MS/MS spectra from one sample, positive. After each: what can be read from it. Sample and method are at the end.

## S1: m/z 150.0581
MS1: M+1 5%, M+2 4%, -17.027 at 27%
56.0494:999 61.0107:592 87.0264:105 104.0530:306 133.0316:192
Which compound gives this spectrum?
Putatively Methionine (C5H11NO2S, [M+H]+): CSCCC(N)C(=O)O. Class: Organic acids and derivatives > Carboxylic acids and derivatives. Eluted at 1165 s. Collision energy 50.
Fragment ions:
56.0494 C3H6N+ (C2H6O2S lost)
61.0107 C2H5S+ (C3H7NO2 lost)
87.0264 C4H7S+ (CH5NO2 lost)
104.0530 C4H10NS+ (CH2O2 lost)
133.0316 C5H9O2S+ (NH3 lost)

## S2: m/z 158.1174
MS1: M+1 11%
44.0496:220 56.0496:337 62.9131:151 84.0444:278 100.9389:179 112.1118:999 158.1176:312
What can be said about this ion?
Likely formula C8H15NO2 ([M+H]+, ion C8H16NO2+). Class: Carboxylic acids and derivatives. Eluted at 1166 s. Collision energy 50.
Fragment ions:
44.0496 C2H6N+ (C6H10O2 lost)
56.0496 C3H6N+ (C5H10O2 lost)
84.0444 C4H6NO+ (C4H10O lost)
112.1118 C7H14N+ (CH2O2 lost)
158.1176 C8H16NO2+ (precursor)
Ranked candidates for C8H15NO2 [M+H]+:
18% 2-(ethenylamino)-4-methylpentanoic acid, C=CNC(CC(C)C)C(=O)O
9% 2-methyl-4-(2-methylpropyl)-1,3-oxazolidin-5-one, CC(C)CC1NC(C)OC1=O
6% 2-(pentylideneamino)propanoic acid, CCCCC=NC(C)C(=O)O
5% C=CNC(C(=O)O)C(C)CC (in silico)
62% something else

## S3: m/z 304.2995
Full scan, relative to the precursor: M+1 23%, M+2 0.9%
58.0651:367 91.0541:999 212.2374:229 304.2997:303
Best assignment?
Ion formula C21H38N+; adduct and structure open. Class: Benzene and substituted derivatives. Eluted at 1165 s. Collision energy 50.
Fragment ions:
58.0651 C3H8N+
91.0541 C7H7+
212.2374 C14H30N+ (C7H8 lost)
304.2997 C21H38N+ (precursor)

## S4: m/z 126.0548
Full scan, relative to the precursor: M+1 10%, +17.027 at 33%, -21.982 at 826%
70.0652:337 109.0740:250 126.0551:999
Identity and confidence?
Ion formula C6H8NO2+; adduct and structure open. Eluted at 1165 s. Collision energy 50.
Fragment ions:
70.0652 C4H8N+ (C2O2 lost)
126.0551 C6H8NO2+ (precursor)

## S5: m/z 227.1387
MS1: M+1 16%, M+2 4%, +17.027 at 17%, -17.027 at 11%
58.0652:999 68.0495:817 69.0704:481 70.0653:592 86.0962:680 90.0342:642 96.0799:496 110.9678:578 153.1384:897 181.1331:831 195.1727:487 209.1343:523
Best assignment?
Likely formula C11H18N2O3 ([M+H]+, ion C11H19N2O3+). Class: Carboxylic acids and derivatives. Eluted at 1163 s. Collision energy 50.
Fragment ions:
58.0652 C3H8N+ (C8H11NO3 lost)
68.0495 C4H6N+ (C7H13NO3 lost)
69.0704 C5H9+ (C6H10N2O3 lost)
70.0653 C4H8N+ (C7H11NO3 lost)
86.0962 C5H12N+ (C6H7NO3 lost)
90.0342 C6H4N+ (C5H15NO3 lost)
96.0799 C6H10N+ (C5H9NO3 lost)
153.1384 C9H17N2+ (C2H2O3 lost)
181.1331 C10H17N2O+ (CH2O2 lost)
Ranked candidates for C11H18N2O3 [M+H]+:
13% Staphyloamide A, CCC(C)C1NC(=O)C2(O)CCCN2C1=O
6% CCC(C)C1NC(=O)C2CCC(O)N2C1=O
5% CC(C)CC1N=C(O)C2CCC(O)N2C1=O
5% CCC(C)C1NC(=O)C2C(O)CCN2C1=O
3% CCC(C)C(NC(=O)C1CCC=N1)C(=O)O (in silico)
68% something else

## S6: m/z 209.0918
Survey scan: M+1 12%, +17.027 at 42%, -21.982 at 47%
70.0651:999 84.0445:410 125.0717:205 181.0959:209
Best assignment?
Ion formula C10H13N2O3+; adduct and structure open. Class: Carboxylic acids and derivatives. Eluted at 1163 s. Collision energy 50.
Fragment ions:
70.0651 C4H8N+ (C6H5NO3 lost)
84.0445 C4H6NO+ (C6H7NO2 lost)
125.0717 C6H9N2O+ (C4H4O2 lost)
Ranked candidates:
21% 1,7-diazatricyclo[7.3.0.03,7]dodecane-2,6,8-trione, O=C1C2CCC(=O)N2C(=O)C2CCCN12 as [M+H]+
10% Cyclo(Pro-Glu), O=C(O)CCC1NC(=O)C2CCCN2C1=O as [M+H-H2O]+
6% PyroGlu-Pro, O=C1CCC(C(=O)N2CCCC2C(=O)O)N1 as [M+H-H2O]+
63% something else

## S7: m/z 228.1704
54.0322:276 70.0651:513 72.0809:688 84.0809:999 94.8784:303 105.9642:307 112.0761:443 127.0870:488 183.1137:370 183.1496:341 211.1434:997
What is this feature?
Ion formula C11H22N3O2+; adduct and structure open. Eluted at 1163 s. Collision energy 50.
Fragment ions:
70.0651 C4H8N+ (C7H14N2O2 lost)
72.0809 C4H10N+ (C7H12N2O2 lost)
84.0809 C5H10N+ (C6H12N2O2 lost)
112.0761 C6H10NO+ (C5H12N2O lost)
127.0870 C6H11N2O+ (C5H11NO lost)
183.1496 C10H19N2O+ (CH3NO lost)
211.1434 C11H19N2O2+ (NH3 lost)

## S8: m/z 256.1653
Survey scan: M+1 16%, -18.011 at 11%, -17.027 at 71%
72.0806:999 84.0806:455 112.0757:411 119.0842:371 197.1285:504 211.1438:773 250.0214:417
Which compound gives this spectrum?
Tentative composition C12H22N3O3+. Eluted at 1166 s. Collision energy 50.
Fragment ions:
72.0806 C4H10N+ (C8H12N2O3 lost)
84.0806 C5H10N+ (C7H12N2O3 lost)
112.0757 C6H10NO+ (C6H12N2O2 lost)
197.1285 C10H17N2O2+ (C2H5NO lost)
211.1438 C11H19N2O2+ (CH3NO lost)

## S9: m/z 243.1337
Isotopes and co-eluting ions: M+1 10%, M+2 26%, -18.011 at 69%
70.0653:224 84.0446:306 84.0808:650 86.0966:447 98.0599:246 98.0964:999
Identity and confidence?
Ion formula C11H19N2O4+; adduct and structure open. Eluted at 1164 s. Collision energy 50.
Fragment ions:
70.0653 C4H8N+ (C7H11NO4 lost)
84.0446 C4H6NO+ (C7H13NO3 lost)
84.0808 C5H10N+ (C6H9NO4 lost)
86.0966 C5H12N+ (C6H7NO4 lost)
98.0599 C5H8NO+ (C6H11NO3 lost)
98.0964 C6H12N+ (C5H7NO4 lost)

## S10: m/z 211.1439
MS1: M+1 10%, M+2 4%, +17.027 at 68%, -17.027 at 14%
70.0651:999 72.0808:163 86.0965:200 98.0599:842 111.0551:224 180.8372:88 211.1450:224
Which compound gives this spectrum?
Ion formula C11H19N2O2+; adduct and structure open. Class: Carboxylic acids and derivatives. Eluted at 1166 s. Collision energy 50.
Fragment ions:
70.0651 C4H8N+ (C7H11NO2 lost)
72.0808 C4H10N+ (C7H9NO2 lost)
86.0965 C5H12N+ (C6H7NO2 lost)
98.0599 C5H8NO+ (C6H11NO lost)
111.0551 C5H7N2O+ (C6H12O lost)
211.1450 C11H19N2O2+ (precursor)

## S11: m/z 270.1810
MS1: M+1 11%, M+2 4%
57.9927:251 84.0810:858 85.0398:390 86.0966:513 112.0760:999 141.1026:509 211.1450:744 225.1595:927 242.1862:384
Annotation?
Ion formula C13H24N3O3+; adduct and structure open. Class: Carboxylic acids and derivatives. Eluted at 1166 s. Collision energy 50.
Fragment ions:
57.9927 CNO2+
84.0810 C5H10N+ (C8H14N2O3 lost)
85.0398 C3H5N2O+ (C10H19NO2 lost)
86.0966 C5H12N+ (C8H12N2O3 lost)
112.0760 C6H10NO+ (C7H14N2O2 lost)
141.1026 C7H13N2O+ (C6H11NO2 lost)
225.1595 C12H21N2O2+ (CH3NO lost)
242.1862 C12H24N3O2+ (CO lost)

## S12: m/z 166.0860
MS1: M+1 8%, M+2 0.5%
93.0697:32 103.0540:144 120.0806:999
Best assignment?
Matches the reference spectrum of Phenylalanine. Formula C9H11NO2, ion [M+H]+, structure NC(Cc1ccccc1)C(=O)O. Belongs to Carboxylic acids and derivatives. Eluted at 1165 s. Collision energy 50.
Fragment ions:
93.0697 C7H9+ (C2H3NO2 lost)
103.0540 C8H7+ (CH5NO2 lost)
120.0806 C8H10N+ (CH2O2 lost)

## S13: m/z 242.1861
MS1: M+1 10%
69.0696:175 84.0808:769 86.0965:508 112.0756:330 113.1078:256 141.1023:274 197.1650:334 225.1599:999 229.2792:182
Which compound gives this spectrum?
Ion formula C12H24N3O2+; adduct and structure open. Eluted at 1163 s. Collision energy 50.
Fragment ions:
69.0696 C5H9+ (C7H15N3O2 lost)
84.0808 C5H10N+ (C7H14N2O2 lost)
86.0965 C5H12N+ (C7H12N2O2 lost)
112.0756 C6H10NO+ (C6H14N2O lost)
113.1078 C6H13N2+ (C6H11NO2 lost)
141.1023 C7H13N2O+ (C5H11NO lost)
197.1650 C11H21N2O+ (CH3NO lost)
225.1599 C12H21N2O2+ (NH3 lost)

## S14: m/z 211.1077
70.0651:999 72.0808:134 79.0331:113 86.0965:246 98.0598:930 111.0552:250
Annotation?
Ion formula C10H15N2O3+; adduct and structure open. Eluted at 1162 s. Collision energy 50.
Fragment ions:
70.0651 C4H8N+ (C6H7NO3 lost)
72.0808 C4H10N+ (C6H5NO3 lost)
86.0965 C5H12N+ (C5H3NO3 lost)
98.0598 C5H8NO+ (C5H7NO2 lost)
111.0552 C5H7N2O+ (C5H8O2 lost)
Ranked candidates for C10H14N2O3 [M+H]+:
11% Cyclic-Pro-hyp, O=C1C2CC(O)CN2C(=O)C2CCCN12
89% something else

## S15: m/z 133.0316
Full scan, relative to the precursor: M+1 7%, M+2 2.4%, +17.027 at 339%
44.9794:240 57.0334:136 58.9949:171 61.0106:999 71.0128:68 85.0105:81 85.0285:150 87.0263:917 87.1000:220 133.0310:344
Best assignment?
Ion formula C5H9O2S+; adduct and structure open. Eluted at 1164 s. Collision energy 50.
Fragment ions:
44.9794 CHS+ (C4H8O2 lost)
57.0334 C3H5O+ (C2H4OS lost)
58.9949 C2H3S+ (C3H6O2 lost)
61.0106 C2H5S+ (C3H4O2 lost)
71.0128 C3H3O2+ (C2H6S lost)
85.0105 C4H5S+ (CH4O2 lost)
85.0285 C4H5O2+ (CH4S lost)
87.0263 C4H7S+ (CH2O2 lost)
133.0310 C5H9O2S+ (precursor)

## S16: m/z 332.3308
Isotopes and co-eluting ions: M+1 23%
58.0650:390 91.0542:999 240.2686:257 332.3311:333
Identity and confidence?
Benzyl-dimethyl-tetradecylammonium, CCCCCCCCCCCCCC[N+](C)(C)Cc1ccccc1 or a close isomer (C23H42N, [M]+). Class: Benzene and substituted derivatives. Eluted at 1164 s. Collision energy 50.
Fragment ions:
58.0650 C3H8N+
91.0542 C7H7+
240.2686 C16H34N+ (C7H8 lost)
332.3311 C23H42N+ (precursor)
Ranked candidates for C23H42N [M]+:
97% Benzyl-dimethyl-tetradecylammonium, CCCCCCCCCCCCCC[N+](C)(C)Cc1ccccc1
3% something else

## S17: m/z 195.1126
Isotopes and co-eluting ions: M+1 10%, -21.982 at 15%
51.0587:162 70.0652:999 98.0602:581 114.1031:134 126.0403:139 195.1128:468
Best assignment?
Ion formula C10H15N2O2+; adduct and structure open. Eluted at 1163 s. Collision energy 50.
Fragment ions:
70.0652 C4H8N+ (C6H7NO2 lost)
98.0602 C5H8NO+ (C5H7NO lost)
195.1128 C10H15N2O2+ (precursor)

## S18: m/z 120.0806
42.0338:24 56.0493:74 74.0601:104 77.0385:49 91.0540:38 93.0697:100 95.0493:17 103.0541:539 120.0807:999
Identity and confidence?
Ion formula C8H10N+; adduct and structure open. Possibly formed in the source. Eluted at 1165 s. Collision energy 50.
Fragment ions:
42.0338 C2H4N+ (C6H6 lost)
56.0493 C3H6N+ (C5H4 lost)
77.0385 C6H5+ (C2H5N lost)
91.0540 C7H7+ (CH3N lost)
93.0697 C7H9+ (HCN lost)
103.0541 C8H7+ (NH3 lost)
120.0807 C8H10N+ (precursor)

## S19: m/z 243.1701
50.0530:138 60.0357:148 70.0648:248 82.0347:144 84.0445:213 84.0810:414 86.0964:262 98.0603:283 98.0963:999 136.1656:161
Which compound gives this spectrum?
Ion formula C12H23N2O3+; adduct and structure open. Eluted at 1162 s. Collision energy 50.
Fragment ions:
70.0648 C4H8N+ (C8H15NO3 lost)
84.0445 C4H6NO+ (C8H17NO2 lost)
84.0810 C5H10N+ (C7H13NO3 lost)
86.0964 C5H12N+ (C7H11NO3 lost)
98.0603 C5H8NO+ (C7H15NO2 lost)
98.0963 C6H12N+ (C6H11NO3 lost)

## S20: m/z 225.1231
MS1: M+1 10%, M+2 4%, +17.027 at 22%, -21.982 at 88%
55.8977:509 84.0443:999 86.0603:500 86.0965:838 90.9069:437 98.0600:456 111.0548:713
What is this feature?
Ion formula C11H17N2O3+; adduct and structure open. Eluted at 1164 s. Collision energy 50.
Fragment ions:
84.0443 C4H6NO+ (C7H11NO2 lost)
86.0603 C4H8NO+ (C7H9NO2 lost)
86.0965 C5H12N+ (C6H5NO3 lost)
98.0600 C5H8NO+ (C6H9NO2 lost)
111.0548 C5H7N2O+ (C6H10O2 lost)

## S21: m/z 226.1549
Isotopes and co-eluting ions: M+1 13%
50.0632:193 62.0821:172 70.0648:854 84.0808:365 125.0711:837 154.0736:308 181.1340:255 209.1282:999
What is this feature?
Likely formula C11H19N3O2 ([M+H]+, ion C11H20N3O2+). Class: Carboxylic acids and derivatives. Eluted at 1162 s. Collision energy 50.
Fragment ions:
70.0648 C4H8N+ (C7H12N2O2 lost)
84.0808 C5H10N+ (C6H10N2O2 lost)
125.0711 C6H9N2O+ (C5H11NO lost)
154.0736 C7H10N2O2+•
181.1340 C10H17N2O+ (CH3NO lost)
209.1282 C11H17N2O2+ (NH3 lost)
Ranked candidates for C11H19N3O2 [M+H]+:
30% NCCCCC1NC(=O)C2CCCN2C1=O
70% something else

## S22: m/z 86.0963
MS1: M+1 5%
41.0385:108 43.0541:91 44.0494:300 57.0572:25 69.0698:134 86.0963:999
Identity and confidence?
Ion formula C5H12N+; adduct and structure open. Eluted at 1163 s. Collision energy 50.
Fragment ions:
41.0385 C3H5+ (C2H7N lost)
43.0541 C3H7+ (C2H5N lost)
44.0494 C2H6N+ (C3H6 lost)
69.0698 C5H9+ (NH3 lost)
86.0963 C5H12N+ (precursor)

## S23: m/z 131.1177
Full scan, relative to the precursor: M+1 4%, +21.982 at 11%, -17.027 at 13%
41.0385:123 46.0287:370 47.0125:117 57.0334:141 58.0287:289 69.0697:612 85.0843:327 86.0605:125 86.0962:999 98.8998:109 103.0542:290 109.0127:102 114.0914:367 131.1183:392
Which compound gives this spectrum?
Likely formula C6H14N2O ([M+H]+, ion C6H15N2O+). Class: Carboxylic acids and derivatives. Eluted at 1164 s. Collision energy 50.
Fragment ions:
41.0385 C3H5+ (C3H10N2O lost)
46.0287 CH4NO+ (C5H11N lost)
57.0334 C3H5O+ (C3H10N2 lost)
58.0287 C2H4NO+ (C4H11N lost)
69.0697 C5H9+ (CH6N2O lost)
86.0605 C4H8NO+ (C2H7N lost)
86.0962 C5H12N+ (CH3NO lost)
114.0914 C6H12NO+ (NH3 lost)
131.1183 C6H15N2O+ (precursor)
Ranked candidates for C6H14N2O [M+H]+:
45% N-(5-aminopentyl)formamide, NCCCCCNC=O
55% something else

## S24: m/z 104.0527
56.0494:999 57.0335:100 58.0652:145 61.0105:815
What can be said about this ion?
Likely formula C4H9NS ([M+H]+, ion C4H10NS+). Eluted at 1163 s. Collision energy 50.
Fragment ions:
56.0494 C3H6N+ (CH4S lost)
58.0652 C3H8N+ (CH2S lost)
61.0105 C2H5S+ (C2H5N lost)
Ranked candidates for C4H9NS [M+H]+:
17% CSCCC=N (in silico)
10% 1-(methylsulfanylmethyl)aziridine, CSCN1CC1
5% N-(methylsulfanylmethyl)ethenamine, C=CNCSC
68% something else

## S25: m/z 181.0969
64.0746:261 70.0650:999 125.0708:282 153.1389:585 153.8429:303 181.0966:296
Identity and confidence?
Ion formula C9H13N2O2+; adduct and structure open. Eluted at 1164 s. Collision energy 50.
Fragment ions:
70.0650 C4H8N+ (C5H5NO2 lost)
125.0708 C6H9N2O+ (C3H4O lost)
181.0966 C9H13N2O2+ (precursor)

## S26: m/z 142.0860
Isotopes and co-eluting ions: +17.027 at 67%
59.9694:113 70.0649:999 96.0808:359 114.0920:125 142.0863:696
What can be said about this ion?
Ion formula C7H12NO2+; adduct and structure open. Eluted at 1163 s. Collision energy 50.
Fragment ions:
70.0649 C4H8N+ (C3H4O2 lost)
96.0808 C6H10N+ (CH2O2 lost)
114.0920 C6H12NO+ (CO lost)
142.0863 C7H12NO2+ (precursor)
Ranked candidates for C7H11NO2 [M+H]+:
18% CC1OC(=O)C2CCCN12
82% something else

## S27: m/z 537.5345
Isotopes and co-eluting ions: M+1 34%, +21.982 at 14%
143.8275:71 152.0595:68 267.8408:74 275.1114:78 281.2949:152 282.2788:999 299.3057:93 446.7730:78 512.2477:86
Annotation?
Likely formula C34H68N2O2 ([M+H]+, ion C34H69N2O2+). Class: Fatty Acyls. Eluted at 1164 s. Collision energy 50.
Fragment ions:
281.2949 C18H37N2+
282.2788 C18H36NO+
299.3057 C18H39N2O+
Ranked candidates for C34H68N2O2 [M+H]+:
58% N-[2-(hexadecanoylamino)ethyl]hexadecanamide, CCCCCCCCCCCCCCCC(=O)NCCNC(=O)CCCCCCCCCCCCCCC
42% something else

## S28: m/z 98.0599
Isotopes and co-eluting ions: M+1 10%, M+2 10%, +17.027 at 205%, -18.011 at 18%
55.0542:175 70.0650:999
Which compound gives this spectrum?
Ion formula C5H8NO+; adduct and structure open. Eluted at 1161 s. Collision energy 50.
Fragment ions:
55.0542 C4H7+ (HNCO lost)
70.0650 C4H8N+ (CO lost)
Ranked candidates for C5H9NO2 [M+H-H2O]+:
18% Proline, O=C(O)C1CCCN1
82% something else

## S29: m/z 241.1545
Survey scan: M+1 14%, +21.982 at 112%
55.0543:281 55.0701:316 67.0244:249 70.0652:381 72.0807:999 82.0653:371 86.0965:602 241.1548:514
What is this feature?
Ion formula C12H21N2O3+; adduct and structure open. Class: Carboxylic acids and derivatives. Eluted at 1162 s. Collision energy 50.
Fragment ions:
55.0543 C4H7+ (C8H14N2O3 lost)
70.0652 C4H8N+ (C8H13NO3 lost)
72.0807 C4H10N+ (C8H11NO3 lost)
82.0653 C5H8N+ (C7H13NO3 lost)
86.0965 C5H12N+ (C7H9NO3 lost)
241.1548 C12H21N2O3+ (precursor)

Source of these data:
Sample origin: Escherichia coli
Acquired on: Thermo Orbitrap Exploris 240
Material: culture supernatant
Treatment: untreated growth control
Strain: clinical isolate
Time: 2 h
Sample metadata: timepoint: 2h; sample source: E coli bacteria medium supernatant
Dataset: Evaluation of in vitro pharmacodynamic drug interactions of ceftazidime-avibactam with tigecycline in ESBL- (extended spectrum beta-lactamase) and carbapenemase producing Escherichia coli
